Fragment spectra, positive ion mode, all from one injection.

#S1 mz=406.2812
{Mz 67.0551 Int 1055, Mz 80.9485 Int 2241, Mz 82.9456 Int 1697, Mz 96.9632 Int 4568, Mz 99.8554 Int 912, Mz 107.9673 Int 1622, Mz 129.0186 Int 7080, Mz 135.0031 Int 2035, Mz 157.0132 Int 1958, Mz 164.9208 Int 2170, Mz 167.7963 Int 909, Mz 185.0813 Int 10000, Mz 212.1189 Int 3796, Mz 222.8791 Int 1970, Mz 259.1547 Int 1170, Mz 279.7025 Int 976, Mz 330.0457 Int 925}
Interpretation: Fragment formulas: 259.1547 C13H23O5+, 185.0813 C9H13O4+, 157.0132 C6H5O5+, 129.0186 C5H5O4+. C20H40NO7+; most likely C20H36O7 as [M+NH4]+. No structure assigned. Likely class: Carboxylic acids and derivatives. Estimated probability 0.94. Observed at 11.2 min. Energy setting: 27.5.
Ranked candidates for C20H36O7 [M+NH4]+: CCCCCCOC(=O)C(O)(CC(=O)OCCCC)CC(=O)OCCCC: 20%; CCCCCCOC(=O)CC(O)(CC(=O)OCCCC)C(=O)OCCCC (in silico): 12%; not listed: 68%

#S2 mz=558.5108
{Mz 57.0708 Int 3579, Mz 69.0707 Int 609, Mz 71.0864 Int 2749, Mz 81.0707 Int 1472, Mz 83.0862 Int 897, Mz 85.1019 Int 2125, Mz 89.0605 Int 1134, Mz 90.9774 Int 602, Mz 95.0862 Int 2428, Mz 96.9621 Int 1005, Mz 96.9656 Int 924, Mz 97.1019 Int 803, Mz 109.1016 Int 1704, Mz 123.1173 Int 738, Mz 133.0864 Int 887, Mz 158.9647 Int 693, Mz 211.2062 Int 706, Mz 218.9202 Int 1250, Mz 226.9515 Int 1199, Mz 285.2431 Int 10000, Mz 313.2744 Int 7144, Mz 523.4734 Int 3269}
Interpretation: Fragment formulas: 523.4734 C33H63O4+, 313.2744 C19H37O3+, 285.2431 C17H33O3+, 57.0708 C4H9+. Level 3: DG 14:0_16:0 | C33H64O5 | [M+NH4]+. The spectrum gives chain length, not branching or attachment site. Observed at 12.1 min. Energy setting: 27.5.

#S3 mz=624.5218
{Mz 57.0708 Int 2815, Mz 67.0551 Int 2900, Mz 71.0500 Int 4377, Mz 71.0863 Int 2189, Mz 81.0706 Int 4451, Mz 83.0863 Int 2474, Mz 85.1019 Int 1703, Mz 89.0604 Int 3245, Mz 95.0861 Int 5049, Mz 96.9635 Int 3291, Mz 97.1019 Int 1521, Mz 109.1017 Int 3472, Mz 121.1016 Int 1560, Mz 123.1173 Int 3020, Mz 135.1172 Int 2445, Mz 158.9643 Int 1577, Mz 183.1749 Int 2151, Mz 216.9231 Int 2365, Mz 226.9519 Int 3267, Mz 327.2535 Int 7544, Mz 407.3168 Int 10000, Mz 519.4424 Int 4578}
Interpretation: Main product ions: 407.3168 C25H43O4+, 327.2535 C19H35O4+, 95.0861 C7H11+. [M+NH4]+ of TG 34:2, C37H66O6 (rule-based lipid annotation). Observed at 11.3 min. Energy setting: 27.5.

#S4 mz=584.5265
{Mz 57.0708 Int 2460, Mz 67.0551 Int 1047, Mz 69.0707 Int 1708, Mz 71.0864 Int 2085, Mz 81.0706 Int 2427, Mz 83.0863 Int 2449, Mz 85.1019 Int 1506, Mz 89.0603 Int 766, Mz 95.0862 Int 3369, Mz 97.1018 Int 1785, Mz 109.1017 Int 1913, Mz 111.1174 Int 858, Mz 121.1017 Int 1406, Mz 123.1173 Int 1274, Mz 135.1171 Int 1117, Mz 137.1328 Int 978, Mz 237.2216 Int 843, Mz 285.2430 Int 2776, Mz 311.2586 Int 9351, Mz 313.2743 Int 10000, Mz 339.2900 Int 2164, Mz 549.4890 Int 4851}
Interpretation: Fragment formulas: 313.2743 C19H37O3+, 311.2586 C19H35O3+. Level 3: DG 16:0_16:1 | C35H66O5 | [M+NH4]+. Observed at 12.1 min. Energy setting: 27.5.

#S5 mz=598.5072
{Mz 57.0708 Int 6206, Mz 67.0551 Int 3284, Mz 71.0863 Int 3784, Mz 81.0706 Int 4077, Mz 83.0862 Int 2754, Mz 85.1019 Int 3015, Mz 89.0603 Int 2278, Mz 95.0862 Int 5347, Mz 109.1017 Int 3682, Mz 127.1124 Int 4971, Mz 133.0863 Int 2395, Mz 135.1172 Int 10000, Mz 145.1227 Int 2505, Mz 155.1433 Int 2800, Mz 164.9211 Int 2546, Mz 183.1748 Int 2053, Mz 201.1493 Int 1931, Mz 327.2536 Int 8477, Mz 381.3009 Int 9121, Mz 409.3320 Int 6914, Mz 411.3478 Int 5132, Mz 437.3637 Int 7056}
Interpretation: Peaks explained: 437.3637 C27H49O4+, 409.3320 C25H45O4+, 381.3009 C23H41O4+, 327.2536 C19H35O4+. Level 3: TG 32:1 | C35H64O6 | [M+NH4]+. Observed at 11.0 min. Energy setting: 27.5.

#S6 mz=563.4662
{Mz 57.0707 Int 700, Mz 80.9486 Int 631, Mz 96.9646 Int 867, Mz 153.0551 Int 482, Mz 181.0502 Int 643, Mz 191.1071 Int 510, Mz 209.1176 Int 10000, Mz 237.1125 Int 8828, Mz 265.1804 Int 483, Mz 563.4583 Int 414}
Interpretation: Assigned ions: 237.1125 C13H17O4+, 209.1176 C12H17O3+. Composition C35H63O5+; not identified further. Estimated probability 0.98. Observed at 10.7 min. Energy setting: 27.5.

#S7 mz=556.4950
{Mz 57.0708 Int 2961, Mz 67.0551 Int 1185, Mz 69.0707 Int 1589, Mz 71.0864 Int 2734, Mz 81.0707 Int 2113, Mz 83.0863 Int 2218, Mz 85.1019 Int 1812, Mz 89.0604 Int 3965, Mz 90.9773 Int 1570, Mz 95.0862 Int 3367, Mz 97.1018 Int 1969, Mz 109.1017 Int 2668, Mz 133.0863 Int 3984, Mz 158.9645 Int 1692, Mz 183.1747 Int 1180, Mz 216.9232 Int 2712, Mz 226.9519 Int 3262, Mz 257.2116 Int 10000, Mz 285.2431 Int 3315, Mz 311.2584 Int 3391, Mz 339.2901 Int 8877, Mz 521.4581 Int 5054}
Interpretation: Peaks explained: 339.2901 C21H39O3+, 257.2116 C15H29O3+. Fragments are those of a diacylglycerol. Mass fits DG 30:1, C33H62O5, as [M+NH4]+. Observed at 10.5 min. Energy setting: 27.5.

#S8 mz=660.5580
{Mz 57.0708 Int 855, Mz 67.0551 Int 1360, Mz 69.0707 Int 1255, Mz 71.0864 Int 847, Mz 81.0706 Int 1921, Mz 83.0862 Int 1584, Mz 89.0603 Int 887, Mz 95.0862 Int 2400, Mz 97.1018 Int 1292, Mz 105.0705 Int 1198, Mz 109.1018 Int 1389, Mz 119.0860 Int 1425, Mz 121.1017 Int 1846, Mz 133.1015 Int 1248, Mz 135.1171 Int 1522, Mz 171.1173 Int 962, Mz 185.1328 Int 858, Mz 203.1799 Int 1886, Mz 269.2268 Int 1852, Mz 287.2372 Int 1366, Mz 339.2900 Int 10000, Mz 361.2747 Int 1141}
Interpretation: Peaks explained: 339.2900 C21H39O3+, 269.2268 C20H29+, 203.1799 C15H23+, 95.0862 C7H11+, 83.0862 C6H11+, 81.0706 C6H9+. C41H74NO5+; most likely C41H70O5 as [M+NH4]+. No structure assigned. Likely class: Glycerolipids. Estimated probability 1.00. Observed at 11.8 min. Energy setting: 27.5.

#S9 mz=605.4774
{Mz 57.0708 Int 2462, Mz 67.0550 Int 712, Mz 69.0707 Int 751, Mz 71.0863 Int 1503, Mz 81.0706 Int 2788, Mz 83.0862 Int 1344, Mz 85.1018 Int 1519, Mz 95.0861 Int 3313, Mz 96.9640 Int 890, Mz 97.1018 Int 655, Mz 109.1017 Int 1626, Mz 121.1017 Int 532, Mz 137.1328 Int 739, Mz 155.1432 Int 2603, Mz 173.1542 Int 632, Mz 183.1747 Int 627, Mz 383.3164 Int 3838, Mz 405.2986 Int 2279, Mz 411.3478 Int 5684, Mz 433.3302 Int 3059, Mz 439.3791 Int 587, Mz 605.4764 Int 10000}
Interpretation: Assigned ions: 433.3302 C25H46NaO4+, 95.0861 C7H11+. C35H66NaO6+; most likely C35H66O6 as [M+Na]+. No structure assigned. Likely class: Glycerolipids. Estimated probability 0.99. Observed at 12.0 min. Energy setting: 27.5.

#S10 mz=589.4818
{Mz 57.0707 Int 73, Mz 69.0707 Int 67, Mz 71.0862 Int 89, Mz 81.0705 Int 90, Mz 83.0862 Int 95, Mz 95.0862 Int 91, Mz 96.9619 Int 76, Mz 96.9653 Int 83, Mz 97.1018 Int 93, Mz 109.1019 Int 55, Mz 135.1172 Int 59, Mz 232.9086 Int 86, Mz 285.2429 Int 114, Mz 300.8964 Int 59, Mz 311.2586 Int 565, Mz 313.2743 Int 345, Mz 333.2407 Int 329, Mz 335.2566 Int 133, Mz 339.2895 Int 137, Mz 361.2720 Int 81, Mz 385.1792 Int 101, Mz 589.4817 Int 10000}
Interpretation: Fragment formulas: 339.2895 C19H40NaO3+, 335.2566 C19H36NaO3+, 333.2407 C19H34NaO3+, 313.2743 C19H37O3+, 311.2586 C19H35O3+, 285.2429 C17H33O3+. C35H66NaO5+; most likely C35H66O5 as [M+Na]+. No structure assigned. Likely class: Glycerolipids. Estimated probability 0.99. Observed at 12.1 min. Energy setting: 27.5.

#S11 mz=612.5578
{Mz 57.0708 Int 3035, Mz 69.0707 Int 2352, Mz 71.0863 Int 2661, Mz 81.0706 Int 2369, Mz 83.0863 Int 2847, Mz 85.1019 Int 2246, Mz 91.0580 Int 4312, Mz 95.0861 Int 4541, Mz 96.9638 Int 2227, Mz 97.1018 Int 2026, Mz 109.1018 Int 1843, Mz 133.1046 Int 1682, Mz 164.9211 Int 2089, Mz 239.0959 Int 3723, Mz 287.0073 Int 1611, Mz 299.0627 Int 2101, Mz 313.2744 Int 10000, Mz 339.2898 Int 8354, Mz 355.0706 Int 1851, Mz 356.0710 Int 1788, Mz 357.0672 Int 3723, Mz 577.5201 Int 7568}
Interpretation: Main product ions: 577.5201 C37H69O4+, 313.2744 C19H37O3+, 95.0861 C7H11+. Composition C37H74NO5+; not identified further. Likely class: Glycerolipids. Estimated probability 0.91. Observed at 11.0 min. Energy setting: 27.5.

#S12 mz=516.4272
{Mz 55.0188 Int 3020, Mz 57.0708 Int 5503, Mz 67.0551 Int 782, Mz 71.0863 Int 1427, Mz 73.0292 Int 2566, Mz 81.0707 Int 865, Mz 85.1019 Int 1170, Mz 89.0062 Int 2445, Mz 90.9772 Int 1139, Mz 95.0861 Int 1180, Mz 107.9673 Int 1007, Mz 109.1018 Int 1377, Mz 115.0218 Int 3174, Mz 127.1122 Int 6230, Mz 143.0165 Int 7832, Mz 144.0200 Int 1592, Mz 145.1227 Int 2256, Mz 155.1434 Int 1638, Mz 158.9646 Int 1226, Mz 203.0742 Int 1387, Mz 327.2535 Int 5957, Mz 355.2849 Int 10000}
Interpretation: Fragment formulas: 355.2849 C21H39O4+, 327.2535 C19H35O4+, 127.1122 C8H15O+, 73.0292 C3H5O2+, 57.0708 C4H9+, 55.0188 C3H3O+. Tentative composition C29H58NO6+. Observed at 11.3 min. Energy setting: 27.5.

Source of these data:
Organism or sample type: Homo sapiens
MS platform: Thermo Q Exactive Orbitrap
Preparation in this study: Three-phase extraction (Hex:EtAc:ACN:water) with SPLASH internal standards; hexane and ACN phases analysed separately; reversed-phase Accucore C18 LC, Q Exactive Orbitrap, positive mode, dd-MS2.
Extract: hexane phase (neutral lipids)
Clinical group: healthy
Material: adipose tissue
Sample metadata: sample source: Abdominal WAT; extraction phase: HEX
Project: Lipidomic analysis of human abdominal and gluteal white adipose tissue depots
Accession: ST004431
